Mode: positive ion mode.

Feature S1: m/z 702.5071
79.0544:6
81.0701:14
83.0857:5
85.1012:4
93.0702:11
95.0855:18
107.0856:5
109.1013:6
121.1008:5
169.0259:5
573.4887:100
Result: The ion is C38H73NO8P+. Class: Glycerophospholipids. Estimated probability 0.99. Retention time: 287 s.
Fragment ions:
- 573.4887 = C37H65O4+ (CH8NO4P lost)
- 169.0259 = C4H10O5P+
- 121.1008 = C9H13+
- 109.1013 = C8H13+
- 107.0856 = C8H11+
- 95.0855 = C7H11+
- 93.0702 = C7H9+
- 85.1012 = C6H13+
- 83.0857 = C6H11+
- 81.0701 = C6H9+
- 79.0544 = C6H7+

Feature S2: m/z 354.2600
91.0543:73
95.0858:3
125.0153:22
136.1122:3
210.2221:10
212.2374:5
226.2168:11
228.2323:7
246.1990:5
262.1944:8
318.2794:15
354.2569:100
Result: No confident match or formula. Retention time: 287 s.

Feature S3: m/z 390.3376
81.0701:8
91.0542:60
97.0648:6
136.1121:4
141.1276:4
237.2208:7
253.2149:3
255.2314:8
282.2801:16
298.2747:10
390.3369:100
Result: C25H44NO2+; most likely C25H44NO2 as [M]+. No structure assigned. Estimated probability 0.86. Retention time: 278 s.
Fragment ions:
- 390.3369 = C25H44NO2+ (precursor)
- 298.2747 = C18H36NO2+ (C7H8 lost)
- 282.2801 = C18H36NO+ (C7H8O lost)
- 255.2314 = C16H31O2+ (C9H13N lost)
- 237.2208 = C16H29O+ (C9H15NO lost)
- 141.1276 = C9H17O+
- 136.1121 = C9H14N+
- 97.0648 = C6H9O+
- 91.0542 = C7H7+
- 81.0701 = C6H9+

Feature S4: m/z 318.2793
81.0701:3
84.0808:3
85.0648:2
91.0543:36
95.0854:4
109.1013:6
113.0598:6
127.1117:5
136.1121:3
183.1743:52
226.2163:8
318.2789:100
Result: The ion is C21H36NO+. Class: Benzene and substituted derivatives. Estimated probability 1.00. Retention time: 276 s.
Fragment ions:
- 318.2789 = C21H36NO+ (precursor)
- 226.2163 = C14H28NO+ (C7H8 lost)
- 183.1743 = C12H23O+ (C9H13N lost)
- 136.1121 = C9H14N+ (C12H22O lost)
- 127.1117 = C8H15O+ (C13H21N lost)
- 109.1013 = C8H13+
- 95.0854 = C7H11+
- 91.0543 = C7H7+
- 85.0648 = C5H9O+
- 84.0808 = C5H10N+
- 81.0701 = C6H9+

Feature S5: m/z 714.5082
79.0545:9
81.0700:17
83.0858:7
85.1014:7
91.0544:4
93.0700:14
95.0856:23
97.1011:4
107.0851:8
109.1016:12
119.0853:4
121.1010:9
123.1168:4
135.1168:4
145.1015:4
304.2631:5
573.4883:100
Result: [M+H]+ of PE 34:3, C39H72NO8P (rule-based lipid annotation). Sum composition; the individual chains are not resolved. Retention time: 287 s.
Fragment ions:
- 573.4883 = C37H65O4+ (C2H8NO4P lost)
- 304.2631 = C20H34NO+
- 145.1015 = C11H13+
- 135.1168 = C10H15+
- 123.1168 = C9H15+
- 121.1010 = C9H13+
- 119.0853 = C9H11+
- 109.1016 = C8H13+
- 107.0851 = C8H11+
- 97.1011 = C7H13+
- 95.0856 = C7H11+
- 93.0700 = C7H9+
- 91.0544 = C7H7+
- 85.1014 = C6H13+
- 83.0858 = C6H11+
- 81.0700 = C6H9+
- 79.0545 = C6H7+

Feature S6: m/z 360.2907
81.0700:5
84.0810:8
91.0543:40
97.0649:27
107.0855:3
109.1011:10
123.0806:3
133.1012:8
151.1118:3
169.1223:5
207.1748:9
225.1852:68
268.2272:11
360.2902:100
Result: The ion is C23H38NO2+. Class: Benzene and substituted derivatives. Estimated probability 0.99. Retention time: 256 s.
Fragment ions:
- 360.2902 = C23H38NO2+ (precursor)
- 268.2272 = C16H30NO2+ (C7H8 lost)
- 225.1852 = C14H25O2+ (C9H13N lost)
- 207.1748 = C14H23O+ (C9H15NO lost)
- 169.1223 = C10H17O2+ (C13H21N lost)
- 151.1118 = C10H15O+
- 133.1012 = C10H13+
- 123.0806 = C8H11O+
- 109.1011 = C8H13+
- 107.0855 = C8H11+
- 97.0649 = C6H9O+
- 91.0543 = C7H7+
- 84.0810 = C5H10N+
- 81.0700 = C6H9+

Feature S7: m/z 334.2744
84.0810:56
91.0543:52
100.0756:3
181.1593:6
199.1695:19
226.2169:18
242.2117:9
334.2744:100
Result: The ion is C21H36NO2+. Class: Benzene and substituted derivatives. Estimated probability 1.00. Retention time: 251 s.
Fragment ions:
- 334.2744 = C21H36NO2+ (precursor)
- 242.2117 = C14H28NO2+ (C7H8 lost)
- 226.2169 = C14H28NO+ (C7H8O lost)
- 199.1695 = C12H23O2+ (C9H13N lost)
- 181.1593 = C12H21O+ (C9H15NO lost)
- 100.0756 = C5H10NO+
- 91.0543 = C7H7+
- 84.0810 = C5H10N+

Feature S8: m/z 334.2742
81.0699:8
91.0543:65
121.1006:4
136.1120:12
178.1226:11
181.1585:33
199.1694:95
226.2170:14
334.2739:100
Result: The ion is C21H36NO2+. Class: Benzene and substituted derivatives. Estimated probability 1.00. Retention time: 267 s.
Fragment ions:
- 334.2739 = C21H36NO2+ (precursor)
- 226.2170 = C14H28NO+ (C7H8O lost)
- 199.1694 = C12H23O2+ (C9H13N lost)
- 181.1585 = C12H21O+ (C9H15NO lost)
- 178.1226 = C11H16NO+ (C10H20O lost)
- 136.1120 = C9H14N+ (C12H22O2 lost)
- 121.1006 = C9H13+
- 91.0543 = C7H7+
- 81.0699 = C6H9+

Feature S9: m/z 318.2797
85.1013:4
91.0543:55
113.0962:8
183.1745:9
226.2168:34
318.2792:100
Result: The ion is C21H36NO+. Class: Benzene and substituted derivatives. Estimated probability 1.00. Retention time: 259 s.
Fragment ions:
- 318.2792 = C21H36NO+ (precursor)
- 226.2168 = C14H28NO+ (C7H8 lost)
- 183.1745 = C12H23O+ (C9H13N lost)
- 113.0962 = C7H13O+
- 91.0543 = C7H7+
- 85.1013 = C6H13+

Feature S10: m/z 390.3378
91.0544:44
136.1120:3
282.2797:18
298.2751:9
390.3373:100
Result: The ion is C25H44NO2+. Estimated probability 0.98. Retention time: 269 s.
Fragment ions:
- 390.3373 = C25H44NO2+ (precursor)
- 298.2751 = C18H36NO2+ (C7H8 lost)
- 282.2797 = C18H36NO+ (C7H8O lost)
- 136.1120 = C9H14N+
- 91.0544 = C7H7+
Structure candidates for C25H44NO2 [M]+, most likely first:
- 16% benzyl-bis(2-hydroxyethyl)-[(E)-tetradec-1-enyl]azanium, CCCCCCCCCCCCC=C[N+](CCO)(CCO)Cc1ccccc1
- 14% C[N+](C)(CCCCCCCCCCCCCCCC(=O)O)Cc1ccccc1 (in silico)
- 70% other

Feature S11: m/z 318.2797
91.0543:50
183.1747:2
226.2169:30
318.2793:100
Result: The ion is C21H36NO+. Class: Benzene and substituted derivatives. Estimated probability 1.00. Retention time: 254 s.
Fragment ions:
- 318.2793 = C21H36NO+ (precursor)
- 226.2169 = C14H28NO+ (C7H8 lost)
- 183.1747 = C12H23O+ (C9H13N lost)
- 91.0543 = C7H7+

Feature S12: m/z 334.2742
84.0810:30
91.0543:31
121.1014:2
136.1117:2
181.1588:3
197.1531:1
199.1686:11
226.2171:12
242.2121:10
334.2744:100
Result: C21H36NO2+; most likely C21H36NO2 as [M]+. No structure assigned. Class: Benzene and substituted derivatives. Estimated probability 0.86. Retention time: 256 s.
Fragment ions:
- 334.2744 = C21H36NO2+ (precursor)
- 242.2121 = C14H28NO2+ (C7H8 lost)
- 226.2171 = C14H28NO+ (C7H8O lost)
- 199.1686 = C12H23O2+ (C9H13N lost)
- 197.1531 = C12H21O2+ (C9H15N lost)
- 181.1588 = C12H21O+ (C9H15NO lost)
- 136.1117 = C9H14N+ (C12H22O2 lost)
- 121.1014 = C9H13+
- 91.0543 = C7H7+
- 84.0810 = C5H10N+

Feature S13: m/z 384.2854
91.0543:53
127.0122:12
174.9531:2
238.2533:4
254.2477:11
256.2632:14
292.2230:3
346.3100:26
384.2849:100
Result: Unassigned. Retention time: 282 s.

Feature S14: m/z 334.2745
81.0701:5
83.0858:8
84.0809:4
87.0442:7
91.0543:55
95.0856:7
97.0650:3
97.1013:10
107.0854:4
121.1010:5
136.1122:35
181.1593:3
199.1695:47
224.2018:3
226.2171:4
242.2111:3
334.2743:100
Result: The ion is C21H36NO2+. Class: Benzene and substituted derivatives. Estimated probability 1.00. Retention time: 261 s.
Fragment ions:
- 334.2743 = C21H36NO2+ (precursor)
- 242.2111 = C14H28NO2+ (C7H8 lost)
- 226.2171 = C14H28NO+ (C7H8O lost)
- 224.2018 = C14H26NO+ (C7H10O lost)
- 199.1695 = C12H23O2+ (C9H13N lost)
- 181.1593 = C12H21O+ (C9H15NO lost)
- 136.1122 = C9H14N+ (C12H22O2 lost)
- 121.1010 = C9H13+
- 107.0854 = C8H11+
- 97.1013 = C7H13+
- 97.0650 = C6H9O+
- 95.0856 = C7H11+
- 91.0543 = C7H7+
- 87.0442 = C4H7O2+
- 84.0809 = C5H10N+
- 83.0858 = C6H11+
- 81.0701 = C6H9+

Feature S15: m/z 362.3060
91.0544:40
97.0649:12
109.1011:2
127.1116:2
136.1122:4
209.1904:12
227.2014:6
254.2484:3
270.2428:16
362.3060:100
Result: The ion is C23H40NO2+. Class: Benzene and substituted derivatives. Estimated probability 1.00. Retention time: 261 s.
Fragment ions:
- 362.3060 = C23H40NO2+ (precursor)
- 270.2428 = C16H32NO2+ (C7H8 lost)
- 254.2484 = C16H32NO+ (C7H8O lost)
- 227.2014 = C14H27O2+ (C9H13N lost)
- 209.1904 = C14H25O+ (C9H15NO lost)
- 136.1122 = C9H14N+
- 127.1116 = C8H15O+
- 109.1011 = C8H13+
- 97.0649 = C6H9O+
- 91.0544 = C7H7+

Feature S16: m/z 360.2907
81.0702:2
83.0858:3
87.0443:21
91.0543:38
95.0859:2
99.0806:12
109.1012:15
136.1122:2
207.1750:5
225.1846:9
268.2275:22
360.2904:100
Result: C23H38NO2+; most likely C23H38NO2 as [M]+. No structure assigned. Class: Benzene and substituted derivatives. Estimated probability 0.74. Retention time: 247 s.
Fragment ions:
- 360.2904 = C23H38NO2+ (precursor)
- 268.2275 = C16H30NO2+ (C7H8 lost)
- 225.1846 = C14H25O2+ (C9H13N lost)
- 207.1750 = C14H23O+ (C9H15NO lost)
- 136.1122 = C9H14N+
- 109.1012 = C8H13+
- 99.0806 = C6H11O+
- 95.0859 = C7H11+
- 91.0543 = C7H7+
- 87.0443 = C4H7O2+
- 83.0858 = C6H11+
- 81.0702 = C6H9+

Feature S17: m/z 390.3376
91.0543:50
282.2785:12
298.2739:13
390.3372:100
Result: C25H44NO2+; most likely C25H44NO2 as [M]+. No structure assigned. Estimated probability 0.85. Retention time: 263 s.
Fragment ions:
- 390.3372 = C25H44NO2+ (precursor)
- 298.2739 = C18H36NO2+ (C7H8 lost)
- 282.2785 = C18H36NO+ (C7H8O lost)
- 91.0543 = C7H7+

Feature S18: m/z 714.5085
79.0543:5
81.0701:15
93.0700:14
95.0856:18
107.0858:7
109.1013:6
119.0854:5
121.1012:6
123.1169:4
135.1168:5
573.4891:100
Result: [M+H]+ of PE 34:3, C39H72NO8P (rule-based lipid annotation). Retention time: 269 s.
Fragment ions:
- 573.4891 = C37H65O4+ (C2H8NO4P lost)
- 135.1168 = C10H15+
- 123.1169 = C9H15+
- 121.1012 = C9H13+
- 119.0854 = C9H11+
- 109.1013 = C8H13+
- 107.0858 = C8H11+
- 95.0856 = C7H11+
- 93.0700 = C7H9+
- 81.0701 = C6H9+
- 79.0543 = C6H7+

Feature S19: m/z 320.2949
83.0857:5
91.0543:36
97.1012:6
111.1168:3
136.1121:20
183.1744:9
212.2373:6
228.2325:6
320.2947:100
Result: C21H38NO+; most likely C21H38NO as [M]+. No structure assigned. Class: Benzene and substituted derivatives. Estimated probability 0.71. Retention time: 276 s.
Fragment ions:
- 320.2947 = C21H38NO+ (precursor)
- 228.2325 = C14H30NO+ (C7H8 lost)
- 212.2373 = C14H30N+ (C7H8O lost)
- 183.1744 = C12H23O+ (C9H15N lost)
- 136.1121 = C9H14N+ (C12H24O lost)
- 111.1168 = C8H15+
- 97.1012 = C7H13+
- 91.0543 = C7H7+
- 83.0857 = C6H11+

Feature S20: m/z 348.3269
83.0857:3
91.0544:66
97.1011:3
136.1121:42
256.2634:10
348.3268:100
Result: The ion is C23H42NO+. Estimated probability 1.00. Retention time: 260 s.
Fragment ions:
- 348.3268 = C23H42NO+ (precursor)
- 256.2634 = C16H34NO+ (C7H8 lost)
- 136.1121 = C9H14N+
- 97.1011 = C7H13+
- 91.0544 = C7H7+
- 83.0857 = C6H11+

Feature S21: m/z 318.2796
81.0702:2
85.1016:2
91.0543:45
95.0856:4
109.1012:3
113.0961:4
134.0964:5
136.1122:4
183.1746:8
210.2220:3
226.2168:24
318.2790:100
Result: The ion is C21H36NO+. Class: Benzene and substituted derivatives. Estimated probability 1.00. Retention time: 265 s.
Fragment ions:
- 318.2790 = C21H36NO+ (precursor)
- 226.2168 = C14H28NO+ (C7H8 lost)
- 210.2220 = C14H28N+ (C7H8O lost)
- 183.1746 = C12H23O+ (C9H13N lost)
- 136.1122 = C9H14N+ (C12H22O lost)
- 134.0964 = C9H12N+ (C12H24O lost)
- 113.0961 = C7H13O+
- 109.1012 = C8H13+
- 95.0856 = C7H11+
- 91.0543 = C7H7+
- 85.1016 = C6H13+
- 81.0702 = C6H9+

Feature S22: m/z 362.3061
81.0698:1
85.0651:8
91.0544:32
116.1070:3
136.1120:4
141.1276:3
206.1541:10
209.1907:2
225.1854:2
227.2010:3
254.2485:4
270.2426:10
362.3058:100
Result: The ion is C23H40NO2+. Class: Benzene and substituted derivatives. Estimated probability 1.00. Retention time: 266 s.
Fragment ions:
- 362.3058 = C23H40NO2+ (precursor)
- 270.2426 = C16H32NO2+ (C7H8 lost)
- 254.2485 = C16H32NO+ (C7H8O lost)
- 227.2010 = C14H27O2+ (C9H13N lost)
- 225.1854 = C14H25O2+ (C9H15N lost)
- 209.1907 = C14H25O+ (C9H15NO lost)
- 206.1541 = C13H20NO+ (C10H20O lost)
- 141.1276 = C9H17O+
- 136.1120 = C9H14N+
- 116.1070 = C6H14NO+
- 91.0544 = C7H7+
- 85.0651 = C5H9O+
- 81.0698 = C6H9+

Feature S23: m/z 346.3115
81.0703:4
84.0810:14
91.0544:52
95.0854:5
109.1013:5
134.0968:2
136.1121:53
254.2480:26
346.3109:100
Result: The ion is C23H40NO+. Class: Benzene and substituted derivatives. Estimated probability 0.98. Retention time: 264 s.
Fragment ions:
- 346.3109 = C23H40NO+ (precursor)
- 254.2480 = C16H32NO+ (C7H8 lost)
- 136.1121 = C9H14N+
- 134.0968 = C9H12N+
- 109.1013 = C8H13+
- 95.0854 = C7H11+
- 91.0544 = C7H7+
- 84.0810 = C5H10N+
- 81.0703 = C6H9+

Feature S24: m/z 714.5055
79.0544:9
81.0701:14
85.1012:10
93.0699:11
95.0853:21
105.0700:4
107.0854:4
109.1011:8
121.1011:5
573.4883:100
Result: phosphatidylethanolamine; PE 34:3; C39H72NO8P; [M+H]+. Retention time: 281 s.
Fragment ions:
- 573.4883 = C37H65O4+ (C2H8NO4P lost)
- 121.1011 = C9H13+
- 109.1011 = C8H13+
- 107.0854 = C8H11+
- 105.0700 = C8H9+
- 95.0853 = C7H11+
- 93.0699 = C7H9+
- 85.1012 = C6H13+
- 81.0701 = C6H9+
- 79.0544 = C6H7+

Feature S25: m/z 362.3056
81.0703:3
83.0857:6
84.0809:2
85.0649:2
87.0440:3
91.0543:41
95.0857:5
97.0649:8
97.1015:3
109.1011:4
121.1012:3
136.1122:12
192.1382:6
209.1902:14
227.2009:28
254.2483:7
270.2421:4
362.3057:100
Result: The ion is C23H40NO2+. Class: Benzene and substituted derivatives. Estimated probability 1.00. Retention time: 281 s.
Fragment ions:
- 362.3057 = C23H40NO2+ (precursor)
- 270.2421 = C16H32NO2+ (C7H8 lost)
- 254.2483 = C16H32NO+ (C7H8O lost)
- 227.2009 = C14H27O2+ (C9H13N lost)
- 209.1902 = C14H25O+ (C9H15NO lost)
- 192.1382 = C12H18NO+ (C11H22O lost)
- 136.1122 = C9H14N+
- 121.1012 = C9H13+
- 109.1011 = C8H13+
- 97.1015 = C7H13+
- 97.0649 = C6H9O+
- 95.0857 = C7H11+
- 91.0543 = C7H7+
- 87.0440 = C4H7O2+
- 85.0649 = C5H9O+
- 84.0809 = C5H10N+
- 83.0857 = C6H11+
- 81.0703 = C6H9+

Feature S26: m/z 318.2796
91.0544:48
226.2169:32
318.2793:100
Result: C21H36NO+; most likely C21H36NO as [M]+. No structure assigned. Class: Benzene and substituted derivatives. Estimated probability 0.93. Retention time: 249 s.
Fragment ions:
- 318.2793 = C21H36NO+ (precursor)
- 226.2169 = C14H28NO+ (C7H8 lost)
- 91.0544 = C7H7+
Structure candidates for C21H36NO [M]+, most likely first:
- 23% CC(=O)CCCCCCCCCC[N+](C)(C)Cc1ccccc1 (in silico)
- 77% other

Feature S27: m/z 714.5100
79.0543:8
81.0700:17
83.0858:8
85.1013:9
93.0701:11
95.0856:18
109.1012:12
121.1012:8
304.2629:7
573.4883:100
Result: Fragments are those of a phosphatidylethanolamine. Mass fits PE 34:3, C39H72NO8P, as [M+H]+. Retention time: 281 s.
Fragment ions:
- 573.4883 = C37H65O4+ (C2H8NO4P lost)
- 304.2629 = C20H34NO+
- 121.1012 = C9H13+
- 109.1012 = C8H13+
- 95.0856 = C7H11+
- 93.0701 = C7H9+
- 85.1013 = C6H13+
- 83.0858 = C6H11+
- 81.0700 = C6H9+
- 79.0543 = C6H7+

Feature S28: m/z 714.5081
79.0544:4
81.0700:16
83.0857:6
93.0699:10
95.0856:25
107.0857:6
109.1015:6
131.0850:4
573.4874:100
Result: PE 34:3, C39H72NO8P, [M+H]+; phosphatidylethanolamine by its class-specific fragments. Only the total of carbons and double bonds is known. Retention time: 276 s.
Fragment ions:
- 573.4874 = C37H65O4+ (C2H8NO4P lost)
- 131.0850 = C10H11+
- 109.1015 = C8H13+
- 107.0857 = C8H11+
- 95.0856 = C7H11+
- 93.0699 = C7H9+
- 83.0857 = C6H11+
- 81.0700 = C6H9+
- 79.0544 = C6H7+

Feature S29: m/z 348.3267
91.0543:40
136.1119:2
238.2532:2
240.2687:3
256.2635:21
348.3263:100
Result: The ion is C23H42NO+. Class: Benzene and substituted derivatives. Estimated probability 1.00. Retention time: 275 s.
Fragment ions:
- 348.3263 = C23H42NO+ (precursor)
- 256.2635 = C16H34NO+ (C7H8 lost)
- 240.2687 = C16H34N+ (C7H8O lost)
- 238.2532 = C16H32N+ (C7H10O lost)
- 136.1119 = C9H14N+
- 91.0543 = C7H7+

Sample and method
Species: Cucumis melo
MS platform: Q Exactive
This injection: time: 5 days; material: root, start section
Project: bacterized roots
Tags: Bacterized melon roots
Repository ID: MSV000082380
